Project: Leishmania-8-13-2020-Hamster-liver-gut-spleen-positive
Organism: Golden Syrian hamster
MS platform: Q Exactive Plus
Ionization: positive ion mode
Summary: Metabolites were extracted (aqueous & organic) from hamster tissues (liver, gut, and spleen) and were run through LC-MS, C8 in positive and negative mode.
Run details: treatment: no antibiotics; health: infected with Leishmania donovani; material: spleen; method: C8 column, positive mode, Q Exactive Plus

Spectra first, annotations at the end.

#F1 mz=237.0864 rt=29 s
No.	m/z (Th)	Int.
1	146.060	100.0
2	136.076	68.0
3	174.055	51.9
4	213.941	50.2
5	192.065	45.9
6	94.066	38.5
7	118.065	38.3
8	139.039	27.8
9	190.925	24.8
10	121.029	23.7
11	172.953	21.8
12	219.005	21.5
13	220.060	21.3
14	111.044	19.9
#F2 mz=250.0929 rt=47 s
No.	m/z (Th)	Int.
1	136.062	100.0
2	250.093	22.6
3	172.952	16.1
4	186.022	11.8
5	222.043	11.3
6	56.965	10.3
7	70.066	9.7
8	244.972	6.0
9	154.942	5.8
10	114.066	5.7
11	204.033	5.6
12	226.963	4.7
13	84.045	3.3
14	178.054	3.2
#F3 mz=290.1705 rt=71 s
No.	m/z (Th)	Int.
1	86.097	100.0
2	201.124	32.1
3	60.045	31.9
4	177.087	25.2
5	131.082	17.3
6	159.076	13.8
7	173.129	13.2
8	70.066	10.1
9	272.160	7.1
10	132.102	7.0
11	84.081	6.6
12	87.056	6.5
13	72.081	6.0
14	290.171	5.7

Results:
F1 (237.0864): Formula C11H12N2O4, ion [M+H]+. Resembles Formylkynurenine (NC(CC(=O)c1ccccc1NC=O)C(=O)O) but not peak for peak; possibly an isomer. Class: Organooxygen compounds.
Annotated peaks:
  m/z 220.060 C11H10NO4+ (loss of NH3)
  m/z 192.065 C10H10NO3+ (loss of CH3NO)
  m/z 174.055 C10H8NO2+ (loss of CH5NO2)
  m/z 146.060 C9H8NO+ (loss of C2H5NO3)
  m/z 136.076 C8H10NO+ (loss of C3H3NO3)
  m/z 118.065 C8H8N+ (loss of C3H5NO4)
  m/z 94.066 C6H8N+ (loss of C5H5NO4)
F2 (250.0929): Ion formula C10H12N5O3+; adduct and structure open. This ion alone may not settle the call.
Annotated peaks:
  m/z 250.093 C10H12N5O3+ precursor
  m/z 136.062 C5H6N5+ (loss of C5H6O3)
  m/z 114.066 C4H8N3O+ (loss of C6H4N2O2)
  m/z 70.066 C4H8N+ (loss of C6H4N4O3)
F3 (290.1705): C12H24N3O5+; most likely C12H23N3O5 as [M+H]+. No structure assigned. Class: Polypeptides.
Annotated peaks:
  m/z 290.171 C12H24N3O5+ precursor
  m/z 201.124 C9H17N2O3+ (loss of C3H7NO2)
  m/z 177.087 C6H13N2O4+ (loss of C6H11NO)
  m/z 173.129 C8H17N2O2+ (loss of C4H7NO3)
  m/z 159.076 C6H11N2O3+ (loss of C6H13NO2)
  m/z 132.102 C6H14NO2+ (loss of C6H10N2O3)
  m/z 131.082 C5H11N2O2+ (loss of C7H13NO3)
  m/z 87.056 C3H7N2O+
  m/z 86.097 C5H12N+
  m/z 84.081 C5H10N+
  m/z 72.081 C4H10N+
  m/z 70.066 C4H8N+
  m/z 60.045 C2H6NO+
Candidates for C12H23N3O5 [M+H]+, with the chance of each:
  Ile-Ser-Ala, CCC(C)C(N)C(=O)NC(CO)C(=O)NC(C)C(=O)O (0.46)
  Leu-Ser-Ala, CC(C)CC(N)C(=O)NC(CO)C(=O)NC(C)C(=O)O (0.09)
  something else (0.45)
